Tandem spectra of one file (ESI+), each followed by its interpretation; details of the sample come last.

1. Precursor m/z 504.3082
79.0544/5 [C6H7+]
81.0700/14 [C6H9+]
83.0855/2
91.0542/3
93.0698/9 [C7H9+]
95.0854/15 [C7H11+]
104.1069/9
105.0699/3
107.0854/6 [C8H11+]
109.1011/7 [C8H13+]
119.0854/3
121.1011/5 [C9H13+]
135.1168/2
363.2891/100 [C23H39O3+]
Result: Lipid: LPE 20:3 (C25H46NO7P, [M+H]+). The chain is known only by its carbons and double bonds. Eluted at 4.8 min.

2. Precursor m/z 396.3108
81.0698/5 [C6H9+]
83.0854/4
85.0285/100 [C4H5O2+]
89.0595/3
95.0851/5 [C7H11+]
97.1010/3
109.1008/4
114.0663/9
144.1013/4
184.0730/8
217.1936/4
355.1528/12
364.2951/11
396.3093/82 [C23H42NO4+ (precursor)]
Result: The ion is C23H42NO4+. Eluted at 4.8 min.

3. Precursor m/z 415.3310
86.0963/2
91.0541/3
107.0854/5 [C8H11+]
119.0854/100 [C9H11+]
133.0646/59 [C9H9O+]
135.0801/7 [C9H11O+]
148.0755/2
160.0751/3
176.0703/26 [C10H10NO2+]
184.0732/7
188.0704/3
357.1460/2
398.3040/6 [C26H40NO2+ (NH3 lost)]
415.3316/63 [C26H43N2O2+ (precursor)]
Result: Formula only (level 4): C26H42N2O2, [M+H]+. Eluted at 4.8 min.

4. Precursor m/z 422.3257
81.0699/17 [C6H9+]
85.0284/95 [C4H5O2+]
93.0698/6 [C7H9+]
95.0854/18 [C7H11+]
107.0853/4 [C8H11+]
109.1012/8 [C8H13+]
120.0587/6
121.1011/5 [C9H13+]
144.1018/6 [C7H14NO2+]
150.0776/11
184.0727/14 [C9H12O4+•]
195.1232/4
349.3215/18
422.3279/100 [C25H44NO4+ (precursor)]
Result: The ion is C25H44NO4+. Likely class: Fatty Acyls. Eluted at 4.8 min.

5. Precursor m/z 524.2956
81.0701/8 [C6H9+]
83.0857/10 [C6H11+]
89.0596/7 [C4H9O2+]
95.0855/10 [C7H11+]
97.1010/7 [C7H13+]
109.1012/5 [C8H13+]
121.1011/7 [C9H13+]
124.9373/5
133.0860/7 [C6H13O3+]
135.1166/6 [C10H15+]
167.9796/8
339.2891/100 [C21H39O3+]
481.2324/6
483.3134/6
Result: The ion is C24H47NO9P+. Likely class: Glycerophospholipids. Eluted at 4.8 min.

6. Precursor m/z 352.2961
81.0698/1
85.1011/1
89.0597/5
95.0854/1
114.0661/28 [C4H8N3O+]
133.0856/2
184.0725/1
195.1219/3
263.2470/3 [C17H31N2+ (C3H7NO2 lost)]
308.2675/2
320.2695/9 [C19H34N3O+ (CH4O lost)]
334.2848/42 [C20H36N3O+ (H2O lost)]
335.2784/3
352.2963/100 [C20H38N3O2+ (precursor)]
Result: Likely formula C20H37N3O2 ([M+H]+, ion C20H38N3O2+). Eluted at 4.8 min.

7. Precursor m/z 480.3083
81.0700/11 [C6H9+]
83.0856/11 [C6H11+]
95.0854/7 [C7H11+]
97.1011/15 [C7H13+]
107.0854/4 [C8H11+]
109.1011/7 [C8H13+]
111.1167/9 [C8H15+]
121.1010/5 [C9H13+]
125.0960/8 [C8H13O+]
135.1166/6 [C10H15+]
149.1324/9 [C11H17+]
167.1793/9 [C12H23+]
247.2419/17 [C18H31+]
339.2892/100 [C21H39O3+]
Result: lysophosphatidylethanolamine; LPE 18:1; C23H46NO7P; [M+H]+. The chain is known only by its carbons and double bonds. Eluted at 4.8 min.

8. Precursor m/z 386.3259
85.0285/100 [C4H5O2+]
85.1013/4
99.0441/21 [C5H7O2+]
144.1018/2
184.0730/7
327.2513/12 [C19H35O4+ (C3H9N lost)]
357.2983/5 [C21H41O4+ (CH3N lost)]
369.2981/26 [C22H41O4+ (NH3 lost)]
386.3262/73 [C22H44NO4+ (precursor)]
Result: Level 3: CAR 15:0 | C22H43NO4 | [M+H]+. Eluted at 4.8 min.

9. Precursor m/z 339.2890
81.0700/30 [C6H9+]
83.0855/30 [C6H11+]
93.0697/12 [C7H9+]
95.0855/21 [C7H11+]
97.1011/33 [C7H13+]
107.0852/15 [C8H11+]
109.1010/13 [C8H13+]
111.1168/19 [C8H15+]
121.1011/13 [C9H13+]
125.0958/12 [C8H13O+]
135.1165/16 [C10H15+]
149.1324/17 [C11H17+]
247.2416/16 [C18H31+ (C3H8O3 lost)]
339.2895/100 [C21H39O3+ (precursor)]
Result: The ion is C21H39O3+. Likely class: Glycerolipids. Possibly an in-source product of scan 5. Eluted at 4.8 min.

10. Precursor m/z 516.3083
79.0544/14 [C6H7+]
81.0698/16 [C6H9+]
91.0542/18 [C7H7+]
93.0698/20 [C7H9+]
95.0853/18 [C7H11+]
105.0697/16 [C8H9+]
107.0855/13 [C8H11+]
119.0853/20 [C9H11+]
121.1010/10 [C9H13+]
129.0545/11 [C6H9O3+]
133.1010/14 [C10H13+]
217.1951/12 [C16H25+]
283.2433/11
375.2892/100 [C24H39O3+]
Result: The ion is C26H47NO7P+. Eluted at 4.9 min.

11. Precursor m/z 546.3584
86.0965/11 [C5H12N+]
104.1068/7 [C5H14NO+]
118.0861/2
124.9995/6 [C2H6O4P+]
135.0459/8
136.0538/23
184.0731/100 [C5H15NO4P+]
528.3467/2
Result: Fragments are those of a lysophosphatidylcholine. Mass fits LPC 20:3, C28H52NO7P, as [M+H]+. Eluted at 4.9 min.

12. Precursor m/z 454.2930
86.0961/5 [C5H12N+]
95.0856/9 [C7H11+]
109.1004/5 [C8H13+]
114.0662/5
155.0097/6 [C3H8O5P+]
184.0729/10 [C5H15NO4P+]
282.2789/9 [C18H36NO+]
313.2733/100 [C19H37O3+]
351.2878/9
367.2819/33
393.2425/6
413.2648/4 [C19H42O7P+ (C2H3N lost)]
436.3282/5
454.2902/8 [C21H45NO7P+ (precursor)]
Result: The ion is C21H45NO7P+. Eluted at 4.9 min.

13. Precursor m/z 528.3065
79.0544/13 [C6H7+]
81.0700/16 [C6H9+]
89.0598/12
91.0541/17 [C7H7+]
93.0698/11 [C7H9+]
95.0853/14 [C7H11+]
105.0700/9 [C8H9+]
107.0853/12 [C8H11+]
119.0853/12 [C9H11+]
121.1017/8 [C9H13+]
133.0861/8
133.1010/8 [C10H13+]
184.0729/11 [C5H15NO4P+]
387.2888/100 [C25H39O3+]
Result: The ion is C27H47NO7P+. Likely class: Glycerophospholipids. Eluted at 4.9 min.

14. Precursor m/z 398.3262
83.0856/2
85.0284/100 [C4H5O2+]
144.1018/3
219.2107/2
237.2213/4
339.2524/10 [C20H35O4+ (C3H9N lost)]
398.3264/75 [C23H44NO4+ (precursor)]
Result: Likely formula C23H44NO4 ([M]+, ion C23H44NO4+). Likely class: Fatty Acyls. Eluted at 4.9 min.

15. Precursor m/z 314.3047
86.0964/73 [C5H12N+]
109.1010/2
146.1173/15 [C7H16NO2+]
255.2320/5 [C16H31O2+ (C3H9N lost)]
279.2328/6
282.2793/2
296.2650/2
296.2952/18 [C19H38NO+ (H2O lost)]
297.2463/2
314.3056/100 [C19H40NO2+ (precursor)]
Result: Best ion formula, uncertain: C19H40NO2+. Eluted at 5.0 min.
Candidates for C19H39NO2 [M+H]+, with the chance of each: dodecyl 3-(diethylamino)propanoate, CCCCCCCCCCCCOC(=O)CCN(CC)CC, p=25% | none of these, p=75%

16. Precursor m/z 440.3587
85.1012/20 [C6H13+]
89.0597/100 [C4H9O2+]
133.0858/50 [C6H13O3+]
141.1636/4
151.0230/3
177.1120/13 [C8H17O4+]
184.0731/6
185.1899/5 [C12H25O+]
215.1177/4
229.2164/8 [C14H29O2+]
273.2417/4
283.1746/11 [C12H27O7+]
423.3313/26 [C22H47O7+ (NH3 lost)]
440.3589/11 [C22H50NO7+ (precursor)]
Result: Likely formula C22H46O7 ([M+NH4]+, ion C22H50NO7+). Likely class: Organooxygen compounds. Eluted at 5.0 min.
Candidates for C22H46O7 [M+NH4]+, with the chance of each: CCCCCCCCCCOCCOCCOCCOCCOCCOCCO, p=45% | CC(C)CCCCCCCOCCOCCOCCOCCOCCOCCO, p=6% | none of these, p=49%

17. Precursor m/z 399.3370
146.0574/3
160.0731/15
172.0754/2
174.0913/2
185.0834/2
186.0912/6 [C12H12NO+]
200.1067/3
370.3103/17 [C25H40NO+ (CH3N lost)]
382.3102/100 [C26H40NO+ (NH3 lost)]
399.3360/9 [C26H43N2O+ (precursor)]
Result: Likely formula C26H42N2O ([M+H]+, ion C26H43N2O+). Eluted at 5.1 min.

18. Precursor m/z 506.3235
81.0699/16 [C6H9+]
83.0857/9 [C6H11+]
86.0964/14 [C5H12N+]
95.0855/20 [C7H11+]
97.1011/10 [C7H13+]
104.1068/39 [C5H14NO+]
109.1011/11 [C8H13+]
147.1168/13 [C11H15+]
161.1323/13 [C12H17+]
184.0737/25 [C5H15NO4P+]
273.2575/37 [C20H33+]
291.2687/11 [C20H35O+]
365.3046/100 [C23H41O3+]
465.3051/29
Result: The ion is C25H49NO7P+. Likely class: Glycerophospholipids. Eluted at 5.2 min.

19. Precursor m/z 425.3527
146.0598/5 [C9H8NO+]
160.0755/29 [C10H10NO+]
172.0755/4
174.0911/3
185.0832/3
186.0911/9 [C12H12NO+]
200.1066/4 [C13H14NO+]
396.3257/15 [C27H42NO+ (CH3N lost)]
407.2944/3
408.3257/100 [C28H42NO+ (NH3 lost)]
425.3521/4 [C28H45N2O+ (precursor)]
Result: Best ion formula, uncertain: C28H45N2O+. Eluted at 5.2 min.

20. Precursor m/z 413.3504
146.0599/3
160.0755/15 [C10H10NO+]
172.0755/3
174.0912/3
185.0833/3
186.0910/7 [C12H12NO+]
200.1066/4
384.3258/19 [C26H42NO+ (CH3N lost)]
396.3258/100 [C27H42NO+ (NH3 lost)]
Result: The ion is C27H45N2O+. Eluted at 5.3 min.

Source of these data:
Sample origin: Tunicata
MS platform: 6545 Q-TOF LC/MS
Preparation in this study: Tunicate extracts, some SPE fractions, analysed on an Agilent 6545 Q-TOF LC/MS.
Method: Agilent 6545 Q-TOF LC/MS
Material: tunicate
Data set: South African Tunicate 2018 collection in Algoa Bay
